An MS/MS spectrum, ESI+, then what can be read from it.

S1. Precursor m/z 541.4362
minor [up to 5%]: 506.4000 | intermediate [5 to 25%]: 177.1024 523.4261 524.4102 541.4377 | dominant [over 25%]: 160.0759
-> Best ion formula, uncertain: C34H57N2O3+. Estimated probability 0.80. Retention time: 18.2 min.
Annotated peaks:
541.4377 = C34H57N2O3+ precursor
524.4102 = C34H54NO3+ (loss of NH3)
523.4261 = C34H55N2O2+ (loss of H2O)
177.1024 = C10H13N2O+
160.0759 = C10H10NO+

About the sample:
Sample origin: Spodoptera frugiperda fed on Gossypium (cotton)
Instrument: Q Exactive
Preparation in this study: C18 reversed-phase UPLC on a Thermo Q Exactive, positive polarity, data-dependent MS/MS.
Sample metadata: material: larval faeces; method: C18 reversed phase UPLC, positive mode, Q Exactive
Project: Massive Cotton pos gutcontent faeces
